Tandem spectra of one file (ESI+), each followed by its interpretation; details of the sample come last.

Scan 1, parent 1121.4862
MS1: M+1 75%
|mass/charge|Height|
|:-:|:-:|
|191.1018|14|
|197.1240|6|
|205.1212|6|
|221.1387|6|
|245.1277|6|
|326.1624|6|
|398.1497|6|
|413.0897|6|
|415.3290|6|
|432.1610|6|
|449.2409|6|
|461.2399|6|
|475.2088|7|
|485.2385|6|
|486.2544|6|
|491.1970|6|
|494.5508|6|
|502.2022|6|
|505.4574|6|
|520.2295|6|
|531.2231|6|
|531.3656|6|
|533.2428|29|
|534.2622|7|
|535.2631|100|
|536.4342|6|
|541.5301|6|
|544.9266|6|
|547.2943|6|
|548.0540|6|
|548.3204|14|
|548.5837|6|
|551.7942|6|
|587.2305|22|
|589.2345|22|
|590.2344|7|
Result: Unassigned. It comes off at 1.0 min.

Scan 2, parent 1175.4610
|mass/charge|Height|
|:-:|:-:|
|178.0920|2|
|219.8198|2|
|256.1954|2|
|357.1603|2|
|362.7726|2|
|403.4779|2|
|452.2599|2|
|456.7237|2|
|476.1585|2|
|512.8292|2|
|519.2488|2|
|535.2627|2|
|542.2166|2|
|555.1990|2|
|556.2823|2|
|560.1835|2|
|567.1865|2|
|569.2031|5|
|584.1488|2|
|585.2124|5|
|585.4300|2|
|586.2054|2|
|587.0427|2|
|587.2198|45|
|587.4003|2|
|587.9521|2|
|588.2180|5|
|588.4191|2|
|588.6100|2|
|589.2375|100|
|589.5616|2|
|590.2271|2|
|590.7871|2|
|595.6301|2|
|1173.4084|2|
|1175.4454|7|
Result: No confident match or formula. It comes off at 1.0 min.

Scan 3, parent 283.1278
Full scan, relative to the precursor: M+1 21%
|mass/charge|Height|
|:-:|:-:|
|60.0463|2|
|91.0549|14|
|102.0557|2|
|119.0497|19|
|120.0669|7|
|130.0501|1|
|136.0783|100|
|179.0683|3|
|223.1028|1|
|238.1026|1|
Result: C13H19N2O5+; most likely C13H18N2O5 as [M+H]+. No structure assigned. Likely class: Carboxylic acids and derivatives. (p = 0.99). It comes off at 1.1 min.
Fragment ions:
- 136.0783: C8H10NO+
- 120.0669: C4H10NO3+
- 119.0497: C8H7O+
- 91.0549: C7H7+
Chance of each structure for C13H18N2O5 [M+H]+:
- tyrosylthreonine, CC(O)C(NC(=O)C(N)Cc1ccc(O)cc1)C(=O)O (0.48)
- none of these (0.52)

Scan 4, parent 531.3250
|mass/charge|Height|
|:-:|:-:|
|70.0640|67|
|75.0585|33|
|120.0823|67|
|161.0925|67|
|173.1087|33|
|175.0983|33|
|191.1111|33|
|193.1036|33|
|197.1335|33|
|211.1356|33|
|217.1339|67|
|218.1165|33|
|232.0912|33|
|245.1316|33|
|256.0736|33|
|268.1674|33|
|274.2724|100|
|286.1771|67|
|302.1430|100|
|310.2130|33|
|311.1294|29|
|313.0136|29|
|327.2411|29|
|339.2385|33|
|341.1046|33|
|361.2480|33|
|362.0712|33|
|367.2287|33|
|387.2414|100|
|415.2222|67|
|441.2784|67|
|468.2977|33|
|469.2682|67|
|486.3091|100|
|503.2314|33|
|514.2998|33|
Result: Level 4: C22H43N8O7+. It comes off at 1.1 min.
Fragment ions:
- 514.2998: C22H40N7O7+ (NH3 lost)
- 486.3091: C21H40N7O6+ (CH3NO lost)
- 468.2977: C21H38N7O5+ (CH5NO2 lost)
- 327.2411: C16H31N4O3+
- 274.2724: C12H32N7+
- 268.1674: C13H22N3O3+
- 256.0736: C13H10N3O3+
- 211.1356: C12H19O3+
- 197.1335: C15H17+
- 193.1036: C15H13+
- 173.1087: C11H13N2+
- 161.0925: C6H13N2O3+
- 120.0823: C8H10N+

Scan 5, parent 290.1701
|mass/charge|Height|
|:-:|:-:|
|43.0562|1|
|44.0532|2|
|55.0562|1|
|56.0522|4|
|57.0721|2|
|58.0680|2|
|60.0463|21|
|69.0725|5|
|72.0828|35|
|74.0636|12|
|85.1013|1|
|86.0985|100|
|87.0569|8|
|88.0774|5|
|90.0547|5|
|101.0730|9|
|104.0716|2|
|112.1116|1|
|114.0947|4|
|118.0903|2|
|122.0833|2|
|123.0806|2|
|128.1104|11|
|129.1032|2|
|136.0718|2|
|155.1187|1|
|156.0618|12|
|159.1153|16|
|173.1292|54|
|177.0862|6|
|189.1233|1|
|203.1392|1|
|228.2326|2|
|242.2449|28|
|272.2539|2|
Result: C12H24N3O5+; most likely C12H23N3O5 as [M+H]+. No structure assigned. (p = 0.95). It comes off at 1.2 min.
Fragment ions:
- 173.1292: C8H17N2O2+
- 159.1153: C7H15N2O2+
- 101.0730: C4H9N2O+
- 90.0547: C3H8NO2+
- 88.0774: C4H10NO+
- 87.0569: C3H7N2O+
- 86.0985: C5H12N+
- 72.0828: C4H10N+
- 60.0463: C2H6NO+
Chance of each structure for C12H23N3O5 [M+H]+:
- Ser-Ile-Ala, CCC(C)C(NC(=O)C(N)CO)C(=O)NC(C)C(=O)O (0.07)
- Leu-Ser-Ala, CC(C)CC(N)C(=O)NC(CO)C(=O)NC(C)C(=O)O (0.05)
- Ser-Leu-Ala, CC(C)CC(NC(=O)C(N)CO)C(=O)NC(C)C(=O)O (0.05)
- none of these (0.83)

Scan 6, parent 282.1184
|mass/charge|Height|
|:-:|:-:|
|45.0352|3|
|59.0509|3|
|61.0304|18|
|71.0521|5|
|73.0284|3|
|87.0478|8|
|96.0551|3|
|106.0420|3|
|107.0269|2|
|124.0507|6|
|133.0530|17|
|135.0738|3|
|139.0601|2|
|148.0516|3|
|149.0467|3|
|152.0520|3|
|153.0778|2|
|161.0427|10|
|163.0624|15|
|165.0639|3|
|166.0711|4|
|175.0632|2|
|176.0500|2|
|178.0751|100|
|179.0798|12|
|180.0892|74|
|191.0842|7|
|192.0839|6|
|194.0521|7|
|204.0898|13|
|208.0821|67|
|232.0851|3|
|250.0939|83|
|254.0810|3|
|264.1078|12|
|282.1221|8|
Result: C11H16N5O4+; most likely C11H15N5O4 as [M+H]+. No structure assigned. (p = 0.94). It comes off at 1.3 min.
Fragment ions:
- 282.1221: C11H16N5O4+ precursor
- 250.0939: C10H12N5O3+ (CH4O lost)
- 204.0898: C9H10N5O+ (C2H6O3 lost)
- 191.0842: C10H11N2O2+ (CH5N3O2 lost)
- 180.0892: C7H10N5O+
- 163.0624: C7H7N4O+
- 133.0530: C6H5N4+
- 124.0507: C5H6N3O+
- 61.0304: C2H5O2+

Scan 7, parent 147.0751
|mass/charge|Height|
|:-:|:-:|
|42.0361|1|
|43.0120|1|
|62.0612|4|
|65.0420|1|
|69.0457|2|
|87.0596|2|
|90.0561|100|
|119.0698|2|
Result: C5H11N2O3+; most likely C5H10N2O3 as [M+H]+. No structure assigned. Likely class: Carboxylic acids and derivatives. (p = 0.99). It comes off at 1.3 min.
Fragment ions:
- 90.0561: C3H8NO2+ (C2H3NO lost)
Chance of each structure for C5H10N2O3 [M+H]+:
- methyl 2-[(2-aminoacetyl)amino]acetate, COC(=O)CNC(=O)CN (0.13)
- Glycyl-Alanine, CC(NC(=O)CN)C(=O)O (0.06)
- none of these (0.81)

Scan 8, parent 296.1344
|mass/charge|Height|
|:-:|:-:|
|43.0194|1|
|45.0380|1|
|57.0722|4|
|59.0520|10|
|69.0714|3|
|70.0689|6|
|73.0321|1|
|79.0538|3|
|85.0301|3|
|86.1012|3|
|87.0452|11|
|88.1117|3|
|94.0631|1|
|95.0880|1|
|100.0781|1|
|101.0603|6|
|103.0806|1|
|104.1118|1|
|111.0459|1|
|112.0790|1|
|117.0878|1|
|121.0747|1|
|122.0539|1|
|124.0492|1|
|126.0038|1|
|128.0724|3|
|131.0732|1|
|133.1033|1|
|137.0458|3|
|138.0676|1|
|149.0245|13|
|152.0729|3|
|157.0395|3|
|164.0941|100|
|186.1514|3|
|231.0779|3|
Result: C12H18N5O4+; most likely C12H17N5O4 as [M+H]+. No structure assigned. (p = 1.00). It comes off at 1.4 min.
Fragment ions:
- 164.0941: C7H10N5+
- 149.0245: C8H5O3+
- 101.0603: C5H9O2+
- 87.0452: C4H7O2+
Chance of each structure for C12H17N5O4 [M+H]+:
- N6,N6-Dimethyladenosine, CN(C)c1ncnc2c1ncn2C1OC(CO)C(O)C1O (0.30)
- n6-ethyladenosine, CCNc1ncnc2c1ncn2C1OC(CO)C(O)C1O (0.09)
- none of these (0.61)

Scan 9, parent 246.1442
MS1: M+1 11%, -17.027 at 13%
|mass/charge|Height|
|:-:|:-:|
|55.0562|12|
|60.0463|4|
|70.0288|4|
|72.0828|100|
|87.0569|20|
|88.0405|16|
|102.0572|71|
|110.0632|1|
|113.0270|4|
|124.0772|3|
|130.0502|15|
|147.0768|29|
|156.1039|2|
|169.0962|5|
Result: C10H20N3O4+; most likely C10H19N3O4 as [M+H]+. No structure assigned. Likely class: Carboxylic acids and derivatives. (p = 0.98). It comes off at 1.4 min.
Fragment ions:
- 147.0768: C5H11N2O3+ (C5H9NO lost)
- 130.0502: C5H8NO3+
- 102.0572: C4H8NO2+
- 88.0405: C3H6NO2+
- 87.0569: C3H7N2O+
- 72.0828: C4H10N+
- 70.0288: C3H4NO+
- 60.0463: C2H6NO+
- 55.0562: C4H7+
Chance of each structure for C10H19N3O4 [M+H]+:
- H-Val-Gln-OH, CC(C)C(N)C(=O)NC(CCC(N)=O)C(=O)O (0.10)
- COC(=O)C(CC(N)=O)NC(=O)C(N)C(C)C (in silico) (0.03)
- none of these (0.87)

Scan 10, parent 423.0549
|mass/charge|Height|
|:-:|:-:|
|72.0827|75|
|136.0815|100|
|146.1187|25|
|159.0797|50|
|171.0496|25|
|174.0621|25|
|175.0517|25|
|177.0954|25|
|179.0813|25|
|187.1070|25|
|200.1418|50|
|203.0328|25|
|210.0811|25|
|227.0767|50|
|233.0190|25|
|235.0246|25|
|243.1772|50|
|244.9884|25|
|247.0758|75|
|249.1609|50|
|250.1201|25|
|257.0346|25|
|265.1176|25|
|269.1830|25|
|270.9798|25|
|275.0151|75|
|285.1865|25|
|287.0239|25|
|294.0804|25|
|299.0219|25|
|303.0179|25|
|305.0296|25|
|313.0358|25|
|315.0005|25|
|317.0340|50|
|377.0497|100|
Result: No confident match or formula. It comes off at 1.4 min.

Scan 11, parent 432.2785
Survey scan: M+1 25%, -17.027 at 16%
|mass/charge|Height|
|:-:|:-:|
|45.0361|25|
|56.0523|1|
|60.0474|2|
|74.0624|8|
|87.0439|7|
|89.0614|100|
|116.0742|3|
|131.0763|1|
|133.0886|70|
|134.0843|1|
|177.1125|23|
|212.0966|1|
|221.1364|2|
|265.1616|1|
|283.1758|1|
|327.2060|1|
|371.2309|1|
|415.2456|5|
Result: Composition C18H42NO10+; not identified further. Likely class: Organooxygen compounds. (p = 1.00). It comes off at 1.6 min.
Fragment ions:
- 177.1125: C8H17O4+
- 89.0614: C4H9O2+
- 87.0439: C4H7O2+

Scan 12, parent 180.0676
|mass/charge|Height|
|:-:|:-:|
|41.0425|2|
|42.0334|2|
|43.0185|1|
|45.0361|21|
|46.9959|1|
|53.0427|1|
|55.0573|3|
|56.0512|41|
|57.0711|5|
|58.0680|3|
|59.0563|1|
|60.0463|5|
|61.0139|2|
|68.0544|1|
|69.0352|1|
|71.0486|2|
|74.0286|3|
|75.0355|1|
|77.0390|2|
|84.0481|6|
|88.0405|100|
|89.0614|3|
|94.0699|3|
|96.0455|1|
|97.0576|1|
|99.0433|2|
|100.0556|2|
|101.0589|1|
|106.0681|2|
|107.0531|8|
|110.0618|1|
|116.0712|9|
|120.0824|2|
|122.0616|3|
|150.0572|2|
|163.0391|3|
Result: C6H14NO3S+; most likely C6H13NO3S as [M+H]+. No structure assigned. Likely class: Carboxylic acids and derivatives. (p = 0.93). It comes off at 1.6 min.
Fragment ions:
- 116.0712: C5H10NO2+ (CH4OS lost)
- 107.0531: C4H11OS+ (C2H3NO2 lost)
- 88.0405: C3H6NO2+ (C3H8OS lost)
- 60.0463: C2H6NO+
- 57.0711: C4H9+
- 56.0512: C3H6N+
Chance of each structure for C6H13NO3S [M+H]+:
- 2-(methylamino)-4-methylsulfinylbutanoic acid, CNC(CC[S+](C)[O-])C(=O)O (0.11)
- none of these (0.89)

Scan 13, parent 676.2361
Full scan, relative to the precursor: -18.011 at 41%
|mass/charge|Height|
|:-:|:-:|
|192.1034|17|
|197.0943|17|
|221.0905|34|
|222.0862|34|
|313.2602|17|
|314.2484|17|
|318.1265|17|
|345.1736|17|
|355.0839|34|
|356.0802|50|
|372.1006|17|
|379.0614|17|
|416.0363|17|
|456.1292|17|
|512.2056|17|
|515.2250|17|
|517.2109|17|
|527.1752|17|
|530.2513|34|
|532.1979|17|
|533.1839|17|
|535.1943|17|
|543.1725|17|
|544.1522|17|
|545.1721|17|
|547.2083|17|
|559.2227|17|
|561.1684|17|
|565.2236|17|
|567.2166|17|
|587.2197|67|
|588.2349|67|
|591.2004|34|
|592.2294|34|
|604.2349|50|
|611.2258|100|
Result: No annotation. It comes off at 1.6 min.

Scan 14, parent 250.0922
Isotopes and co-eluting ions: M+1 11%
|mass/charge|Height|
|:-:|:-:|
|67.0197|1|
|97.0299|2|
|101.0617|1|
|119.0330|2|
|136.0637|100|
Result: C10H12N5O3+; most likely C10H11N5O3 as [M+H]+. No structure assigned. (p = 0.83). It comes off at 1.7 min.
Fragment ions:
- 136.0637: C5H6N5+
Chance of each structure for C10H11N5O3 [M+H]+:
- Nc1ncnc2c1ncn2C1C=C(O)C(CO)O1 (in silico) (0.12)
- Nc1ncnc2c1ncn2C1OC(CO)C=C1O (0.08)
- Nc1ncnc2c1ncn2C1OC(CO)C2OC21 (0.04)
- none of these (0.76)

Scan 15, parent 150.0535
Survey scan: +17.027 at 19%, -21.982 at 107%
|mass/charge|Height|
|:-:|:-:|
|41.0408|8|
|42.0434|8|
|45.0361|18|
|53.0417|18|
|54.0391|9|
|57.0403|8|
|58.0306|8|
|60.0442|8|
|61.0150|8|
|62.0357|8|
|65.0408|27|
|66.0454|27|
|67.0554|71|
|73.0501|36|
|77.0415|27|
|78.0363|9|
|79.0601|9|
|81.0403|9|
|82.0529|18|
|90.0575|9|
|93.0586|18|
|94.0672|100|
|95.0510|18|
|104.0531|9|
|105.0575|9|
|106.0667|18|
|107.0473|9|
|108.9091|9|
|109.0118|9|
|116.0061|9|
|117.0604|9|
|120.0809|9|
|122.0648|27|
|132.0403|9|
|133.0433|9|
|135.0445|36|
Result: Composition C8H8NO2+; not identified further. (p = 0.98). It comes off at 1.7 min.
Fragment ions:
- 106.0667: C7H8N+ (CO2 lost)
- 95.0510: C6H7O+ (C2HNO lost)
- 94.0672: C6H8N+ (C2O2 lost)
- 67.0554: C5H7+ (C3HNO2 lost)
- 58.0306: C2H4NO+ (C6H4O lost)
Chance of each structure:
- Pyridoxal, Cc1ncc(CO)c(C=O)c1O as [M+H-H2O]+ (0.30)
- 2-imino-3H-1-benzofuran-5-ol, N=C1Cc2cc(O)ccc2O1 as [M+H]+ (0.09)
- 4-methyl-1,3-benzoxazol-6-ol, Cc1cc(O)cc2ocnc12 as [M+H]+ (0.05)
- none of these (0.56)

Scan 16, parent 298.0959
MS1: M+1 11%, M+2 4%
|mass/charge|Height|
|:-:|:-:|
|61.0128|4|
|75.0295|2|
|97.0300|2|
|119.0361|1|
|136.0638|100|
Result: 5'-methylthioadenosine, CSCC1OC(n2cnc3c(N)ncnc32)C(O)C1O; C11H15N5O3S, [M+H]+. No standard was run. (p = 0.96). It comes off at 1.7 min.
Fragment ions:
- 136.0638: C5H6N5+ protonated adenine
Chance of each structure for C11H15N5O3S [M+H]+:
- 5'-methylthioadenosine, CSCC1OC(n2cnc3c(N)ncnc32)C(O)C1O (0.96)
- none of these (0.04)

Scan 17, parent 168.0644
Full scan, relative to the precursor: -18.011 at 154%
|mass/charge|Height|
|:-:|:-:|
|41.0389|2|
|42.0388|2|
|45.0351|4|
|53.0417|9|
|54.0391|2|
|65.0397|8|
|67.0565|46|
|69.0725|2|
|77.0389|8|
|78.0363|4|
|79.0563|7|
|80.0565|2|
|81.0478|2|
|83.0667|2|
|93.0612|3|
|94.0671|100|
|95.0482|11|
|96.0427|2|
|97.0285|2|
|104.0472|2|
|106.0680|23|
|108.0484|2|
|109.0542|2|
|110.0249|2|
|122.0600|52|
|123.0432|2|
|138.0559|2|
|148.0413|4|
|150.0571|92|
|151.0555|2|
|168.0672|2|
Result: Composition C8H10NO3+; not identified further. Likely class: Pyridines and derivatives. (p = 1.00). It comes off at 1.7 min.
Fragment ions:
- 168.0672: C8H10NO3+ precursor
- 150.0571: C8H8NO2+ (H2O lost)
- 122.0600: C7H8NO+ (CH2O2 lost)
- 94.0671: C6H8N+ (C2H2O3 lost)
- 79.0563: C6H7+ (C2H3NO3 lost)
- 77.0389: C6H5+ (C2H5NO3 lost)
- 65.0397: C5H5+

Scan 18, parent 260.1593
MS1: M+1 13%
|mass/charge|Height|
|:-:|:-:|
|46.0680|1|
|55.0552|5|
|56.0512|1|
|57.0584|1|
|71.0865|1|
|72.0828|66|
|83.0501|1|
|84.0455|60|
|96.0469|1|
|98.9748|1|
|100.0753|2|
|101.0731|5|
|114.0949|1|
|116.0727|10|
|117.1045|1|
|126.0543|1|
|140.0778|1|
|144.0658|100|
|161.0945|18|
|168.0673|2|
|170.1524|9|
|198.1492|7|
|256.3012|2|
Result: C11H22N3O4+; most likely C11H21N3O4 as [M+H]+. No structure assigned. Likely class: Carboxylic acids and derivatives. (p = 0.94). It comes off at 1.7 min.
Fragment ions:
- 161.0945: C6H13N2O3+ (C5H9NO lost)
- 144.0658: C6H10NO3+
- 116.0727: C5H10NO2+
- 101.0731: C4H9N2O+
- 84.0455: C4H6NO+
- 72.0828: C4H10N+
- 55.0552: C4H7+
Chance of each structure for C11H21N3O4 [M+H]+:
- COC(=O)C(CCC(N)=O)NC(=O)C(N)C(C)C (in silico) (0.14)
- none of these (0.86)

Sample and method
Sample origin: Haliotis discus hannai
Mass spectrometer: ABI Sciex 5600 TripleTOF
Material: hepatopancreas
Treatment: 31 °C acute heat for 3 hours
Method: positive ion mode, HILIC
Acclimation: 30 °C for 62 days
Sample metadata: chromatography: HILIC; Acquity UPLC BEH Amide (100 x 2.1mm, 1.7µm); heat exposure: group H exposure to 31°C for 3hours
Data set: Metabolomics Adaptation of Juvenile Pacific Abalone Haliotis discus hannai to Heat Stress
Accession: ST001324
